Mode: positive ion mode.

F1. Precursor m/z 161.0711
106.0655; 28 "C7H8N+ (loss of C2HNO)" | 132.0684; 9 "C8H8N2+•" | 133.0762; 71 "C8H9N2+ (loss of CO)" | 134.0602; 5 "C8H8NO+ (loss of HCN)" | 161.0710; 100 "C9H9N2O+ (precursor)"
Result: Ion C9H9N2O+, likely [M+H]+ of C9H8N2O; structure open. Retention time: 2.0 min.
Possible structures for C9H8N2O [M+H]+ (probability): 0.20 N-(1H-indol-3-yl)formamide, O=CNc1c[nH]c2ccccc12; 0.04 4-(1,3-oxazol-5-yl)aniline, Nc1ccc(-c2cnco2)cc1; 0.76 other

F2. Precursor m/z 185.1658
57.0706; 8 "C4H9+ (loss of C6H12N2O)" | 72.0814; 20 "C4H10N+ (loss of C6H11NO)" | 74.0971; 26 "C4H12N+ (loss of C6H9NO)" | 84.0813; 9 "C5H10N+ (loss of C5H11NO)" | 86.0970; 46 "C5H12N+ (loss of C5H9NO)"
112.1124; 10 "C7H14N+ (loss of C3H7NO)" | 114.0917; 8 "C6H12NO+ (loss of C4H9N)" | 140.1075; 15 "C8H14NO+ (loss of C2H7N)" | 140.1435; 100 "C9H18N+ (loss of CH3NO)" | 185.1651; 15 "C10H21N2O+ (precursor)"
Result: Composition C10H21N2O+; not identified further. Retention time: 2.0 min.

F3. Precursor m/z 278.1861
120.0811; 6 "C8H10N+ (loss of C7H14N2O2)" | 136.1122; 5 "C9H14N+ (loss of C6H10N2O2)" | 137.1073; 9 "C8H13N2+ (loss of C7H11NO2)" | 179.1544; 5 "C11H19N2+ (loss of C4H5NO2)" | 205.1701; 9 "C13H21N2+ (loss of C2H3NO2)"
222.1240; 18 "C11H16N3O2+ (loss of C4H8)" | 233.1292; 5 "C13H17N2O2+ (loss of C2H7N)" | 233.1648; 5 "C14H21N2O+ (loss of CH3NO)" | 250.1915; 12 "C14H24N3O+ (loss of CO)" | 278.1863; 100 "C15H24N3O2+ (precursor)"
Result: Ion formula probably C15H24N3O2+. Retention time: 2.0 min.

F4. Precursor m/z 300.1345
209.0940; 8 | 210.1030; 13 "C13H12N3+ (loss of C3H6O3)" | 222.1027; 51 "C14H12N3+ (loss of C2H6O3)" | 234.1032; 8 "C15H12N3+ (loss of CH6O3)" | 236.1184; 39 "C15H14N3+ (loss of CH2O2 + H2O)"
238.0977; 8 "C14H12N3O+ (loss of C2H6O2)" | 252.1130; 13 "C15H14N3O+ (loss of CH4O2)" | 264.1133; 72 "C16H14N3O+ (loss of 2 H2O)" | 282.1238; 51 "C16H16N3O2+ (loss of H2O)" | 300.1357; 100 "C16H18N3O3+ (precursor)"
Result: Ion C16H18N3O3+, likely [M+H]+ of C16H17N3O3; structure open. Retention time: 2.0 min.

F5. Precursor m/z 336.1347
113.0713; 42 "C5H9N2O+" | 114.0552; 7 "C5H8NO2+" | 125.0714; 19 "C6H9N2O+" | 177.1024; 45 "C10H13N2O+ (loss of C9H5NO2)" | 191.0817; 35 "C10H11N2O2+ (loss of C9H7NO)"
196.0758; 28 "C13H10NO+ (loss of C6H8N2O2)" | 224.0709; 100 "C14H10NO2+ (loss of C5H8N2O)" | 239.0816; 18 "C14H11N2O2+ (loss of C5H7NO)" | 308.1394; 13 "C18H18N3O2+ (loss of CO)" | 336.1342; 14 "C19H18N3O3+ (precursor)"
Result: Composition C19H18N3O3+; not identified further. Retention time: 2.0 min.

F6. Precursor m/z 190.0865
105.0339; 15 "C7H5O+ (loss of C4H7NO)" | 112.0399; 4 "C5H6NO2+ (loss of C6H6)" | 117.0703; 39 "C9H9+ (loss of C2H3NO2)" | 120.0809; 3 | 130.0653; 10 "C9H8N+ (loss of C2H4O2)"
145.0649; 13 "C10H9O+ (loss of CH3NO)" | 172.0399; 3 | 172.0760; 5 "C11H10NO+ (loss of H2O)" | 173.0600; 100 "C11H9O2+ (loss of NH3)" | 190.0861; 45 "C11H12NO2+ (precursor)"
Result: Composition C11H12NO2+; not identified further. Retention time: 2.0 min.

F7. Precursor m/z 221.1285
73.0473; 5 | 86.0605; 7 "C4H8NO+ (loss of C8H9NO)" | 91.0546; 100 "C7H7+ (loss of C5H10N2O2)" | 106.0653; 5 "C7H8N+ (loss of C5H9NO2)" | 119.0493; 4 "C8H7O+ (loss of C4H10N2O)"
134.0599; 4 "C8H8NO+ (loss of C4H9NO)" | 148.1123; 53 "C10H14N+ (loss of C2H3NO2)" | 176.1072; 21 "C11H14NO+ (loss of CH3NO)" | 204.1022; 11 "C12H14NO2+ (loss of NH3)" | 221.1300; 16 "C12H17N2O2+ (precursor)"
Result: Ion C12H17N2O2+, likely [M+H]+ of C12H16N2O2; structure open. Retention time: 2.1 min.

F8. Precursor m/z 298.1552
70.0659; 90 "C4H8N+" | 130.0650; 20 "C9H8N+ (loss of C8H12N2O2)" | 157.0761; 24 "C10H9N2+ (loss of C7H11NO2)" | 173.1075; 42 "C11H13N2+ (loss of C6H7NO2)" | 178.0976; 17 "C9H12N3O+ (loss of C8H8O)"
185.1644; 16 | 201.1025; 54 "C12H13N2O+ (loss of C5H7NO)" | 207.1004; 49 "C10H13N3O2+•" | 270.1604; 19 "C16H20N3O+ (loss of CO)" | 298.1545; 100 "C17H20N3O2+ (precursor)"
Result: Composition C17H20N3O2+; not identified further. Another ion of the same compound would help confirm this. Retention time: 2.1 min.

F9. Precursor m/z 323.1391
107.0496; 10 "C7H7O+" | 144.0809; 58 "C10H10N+ (loss of C9H9NO3)" | 156.0810; 20 "C11H10N+ (loss of C8H9NO3)" | 167.0731; 22 "C12H9N+•" | 180.0656; 18 "C9H10NO3+ (loss of C10H9N)"
188.0709; 8 "C11H10NO2+ (loss of C8H9NO)" | 202.0862; 22 "C12H12NO2+ (loss of C7H7NO)" | 246.0916; 22 "C17H12NO+ (loss of C2H7NO2)" | 260.1071; 100 "C18H14NO+ (loss of CH5NO2)" | 306.1126; 36 "C19H16NO3+ (loss of NH3)"
Result: Ion C19H19N2O3+, likely [M+H]+ of C19H18N2O3; structure open. Retention time: 2.1 min.

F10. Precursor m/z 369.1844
61.0114; 31 "C2H5S+" | 120.0811; 100 "C8H10N+" | 127.0214; 21 "C6H7OS+" | 132.0808; 18 "C9H10N+" | 162.0916; 51 "C10H12NO+"
163.0425; 29 "C6H11O3S+" | 198.0915; 28 "C13H12NO+ (loss of C5H17NO3S)" | 207.1494; 26 "C12H19N2O+ (loss of C6H10O3S)" | 282.1162; 38 "C14H20NO3S+ (loss of C4H9NO)" | 285.1601; 24 "C17H21N2O2+ (loss of CH8O2S)"
Result: Ion C18H29N2O4S+, likely [M+H]+ of C18H28N2O4S; structure open. Retention time: 2.1 min.

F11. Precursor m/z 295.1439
107.0498; 9 "C7H7O+ (loss of C11H12N2O)" | 121.0651; 100 "C8H9O+ (loss of C10H10N2O)" | 122.0603; 36 "C7H8NO+ (loss of C11H11NO)" | 136.0759; 7 "C8H10NO+ (loss of C10H9NO)" | 146.0602; 16 "C9H8NO+ (loss of C9H11NO)"
150.0915; 44 "C9H12NO+ (loss of C9H7NO)" | 157.0762; 6 "C10H9N2+ (loss of C8H10O2)" | 171.0916; 8 "C11H11N2+ (loss of C7H8O2)" | 175.0867; 7 "C10H11N2O+ (loss of C8H8O)" | 277.1325; 11
Result: Ion C18H19N2O2+, likely [M+H]+ of C18H18N2O2; structure open. Retention time: 2.1 min.
Possible structures for C18H18N2O2 [M+H]+ (probability): 0.22 O=C(CNCCc1ccc(O)cc1)c1c[nH]c2ccccc12 (in silico); 0.78 other

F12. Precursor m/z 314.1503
86.0971; 18 "C5H12N+" | 132.0445; 45 "C8H6NO+ (loss of C9H14N2O2)" | 145.0762; 24 "C9H9N2+ (loss of C8H11NO3)" | 146.0602; 100 "C9H8NO+ (loss of C8H12N2O2)" | 173.0712; 34 "C10H9N2O+ (loss of C7H11NO2)"
241.1327; 14 | 268.1449; 13 "C16H18N3O+ (loss of CH2O2)" | 269.1292; 14 "C16H17N2O2+ (loss of CH3NO)" | 286.1554; 14 "C16H20N3O2+ (loss of CO)" | 314.1527; 24 "C17H20N3O3+ (precursor)"
Result: Composition C17H20N3O3+; not identified further. Retention time: 2.1 min.

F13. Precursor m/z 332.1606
86.0970; 7 "C5H12N+" | 132.0446; 22 "C8H6NO+" | 145.0762; 12 "C9H9N2+ (loss of C8H13NO4)" | 146.0602; 100 "C9H8NO+ (loss of C8H14N2O3)" | 173.0707; 13 "C10H9N2O+ (loss of C7H13NO3)"
268.1455; 8 "C16H18N3O+ (loss of CH2O2 + H2O)" | 269.1295; 10 "C16H17N2O2+ (loss of CH5NO2)" | 286.1547; 10 "C16H20N3O2+ (loss of CH2O2)" | 314.1526; 12 | 332.1581; 8 "C17H22N3O4+ (precursor)"
Result: Ion C17H22N3O4+, likely [M+H]+ of C17H21N3O4; structure open. Retention time: 2.1 min.
Possible structures for C17H21N3O4 [M+H]+ (probability): 0.06 CC(C)CC1NC(=O)C2CC3(O)c4ccccc4NC3ON2C1=O (in silico); 0.05 CC(C)CC1NC(=O)C2(O)CC3(O)c4ccccc4NC3N2C1=O (in silico); 0.89 other

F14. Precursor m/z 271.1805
70.0657; 11 "C4H8N+" | 91.0546; 7 "C7H7+ (loss of C10H16N2O)" | 144.0448; 9 "C9H6NO+ (loss of C8H17N)" | 180.1260; 51 "C10H16N2O+•" | 184.1122; 100 "C13H14N+ (loss of C4H9NO)"
212.1072; 36 "C14H14NO+ (loss of C3H9N)" | 228.1385; 78 "C15H18NO+ (loss of C2H5N)" | 242.1540; 7 "C16H20NO+ (loss of CH3N)" | 254.1539; 8 "C17H20NO+ (loss of NH3)" | 271.1801; 55 "C17H23N2O+ (precursor)"
Result: Ion formula probably C17H23N2O+. Retention time: 2.1 min.

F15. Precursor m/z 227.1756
69.0706; 5 "C5H9+ (loss of C7H14N2O2)" | 86.0606; 17 "C4H8NO+ (loss of C8H15NO)" | 86.0970; 100 "C5H12N+ (loss of C7H11NO2)" | 114.0554; 5 "C5H8NO2+ (loss of C7H15N)" | 114.0917; 17 "C6H12NO+ (loss of C6H11NO)"
154.1592; 13 "C10H20N+ (loss of C2H3NO2)" | 158.0799; 4 | 182.1542; 14 "C11H20NO+ (loss of CH3NO)" | 199.1806; 7 "C11H23N2O+ (loss of CO)" | 227.1767; 22 "C12H23N2O2+ (precursor)"
Result: Composition C12H23N2O2+; not identified further. Retention time: 2.1 min.

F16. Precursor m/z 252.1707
81.0704; 10 "C6H9+ (loss of C7H13N3O2)" | 86.0970; 7 "C5H12N+ (loss of C8H10N2O2)" | 135.0921; 4 | 158.0602; 4 | 178.1106; 6
179.1546; 5 "C11H19N2+ (loss of C2H3NO2)" | 207.1494; 80 "C12H19N2O+ (loss of CH3NO)" | 211.1439; 6 "C11H19N2O2+ (loss of C2H3N)" | 235.1443; 100 "C13H19N2O2+ (loss of NH3)" | 252.1742; 12 "C13H22N3O2+ (precursor)"
Result: Ion formula probably C13H22N3O2+. Retention time: 2.1 min.

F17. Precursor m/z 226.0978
130.0654; 7 "C9H8N+ (loss of C4H4N2O)" | 142.0650; 2 "C10H8N+ (loss of C3H4N2O)" | 157.0762; 39 "C10H9N2+ (loss of C3H3NO)" | 181.0760; 5 "C12H9N2+ (loss of CH3NO)" | 183.0922; 6 "C12H11N2+ (loss of HNCO)"
185.0714; 3 "C11H9N2O+ (loss of C2H3N)" | 198.1036; 2 "C12H12N3+ (loss of CO)" | 199.0867; 4 "C12H11N2O+ (loss of HCN)" | 209.0712; 12 "C13H9N2O+ (loss of NH3)" | 226.0977; 100 "C13H12N3O+ (precursor)"
Result: Ion C13H12N3O+, likely [M+H]+ of C13H11N3O; structure open. Retention time: 2.2 min.
Possible structures for C13H11N3O [M+H]+ (probability): 0.48 5-[(Z)-indol-3-ylidenemethyl]-2-methyl-1H-imidazol-4-ol, Cc1nc(O)c(C=C2C=Nc3ccccc32)[nH]1; 0.17 5-(indol-2-ylidenemethyl)-2-methyl-1H-imidazol-4-ol, Cc1nc(O)c(C=C2C=c3ccccc3=N2)[nH]1; 0.35 other

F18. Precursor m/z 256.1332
130.0653; 22 "C9H8N+ (loss of C7H10O2)" | 138.0549; 15 "C7H8NO2+ (loss of C9H10)" | 154.0654; 13 "C11H8N+ (loss of C5H10O2)" | 168.0809; 100 "C12H10N+ (loss of C4H8O2)" | 181.0892; 14 "C13H11N+•"
196.1122; 91 "C14H14N+ (loss of C2H4O2)" | 210.1278; 21 "C15H16N+ (loss of CH2O2)" | 213.0792; 11 "C13H11NO2+•" | 214.0867; 21 "C13H12NO2+ (loss of C3H6)" | 256.1338; 37 "C16H18NO2+ (precursor)"
Result: Composition C16H18NO2+; not identified further. Retention time: 2.2 min.

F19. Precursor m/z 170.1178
69.0705; 19 "C5H9+ (loss of C4H7NO2)" | 79.0549; 9 "C6H7+ (loss of C3H9NO2)" | 81.0705; 13 "C6H9+ (loss of C3H7NO2)" | 96.0449; 12 "C5H6NO+ (loss of C4H10O)" | 97.0289; 100 "C5H5O2+ (loss of C4H11N)"
107.0860; 49 "C8H11+ (loss of CH5NO2)" | 124.1124; 9 "C8H14N+ (loss of CH2O2)" | 135.0806; 8 "C9H11O+ (loss of H2O + NH3)" | 153.0911; 57 "C9H13O2+ (loss of NH3)" | 170.1179; 44 "C9H16NO2+ (precursor)"
Result: Ion C9H16NO2+, likely [M+H]+ of C9H15NO2; structure open. Retention time: 2.2 min.

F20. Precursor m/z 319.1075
74.0968; 6 | 91.0545; 4 | 114.0660; 5 | 160.1118; 7 | 245.1068; 4
246.0906; 10 | 258.0793; 4 | 273.1024; 100 "C18H13N2O+ (loss of CH2O2)" | 291.1126; 85 "C18H15N2O2+ (loss of CO)" | 319.1089; 79 "C19H15N2O3+ (precursor)"
Result: Ion C19H15N2O3+, likely [M+H]+ of C19H14N2O3; structure open. Retention time: 2.2 min.
Possible structures for C19H14N2O3 [M+H]+ (probability): 0.34 COc1ccccc1-c1nc(C(=O)O)cc2c1[nH]c1ccccc12; 0.05 COc1cccc(-c2nc(C(=O)O)cc3c2[nH]c2ccccc23)c1; 0.05 COc1ccc(-c2nc(C(=O)O)cc3c2[nH]c2ccccc23)cc1; 0.04 O=C(O)c1cc2c([nH]c3ccccc32)c(-c2ccc(CO)cc2)n1; 0.52 other

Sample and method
Organism or sample type: Bacillus subtilis
Treatment: untreated control
Study: ChemProp2-Xenobiotic Metabolism
Keywords: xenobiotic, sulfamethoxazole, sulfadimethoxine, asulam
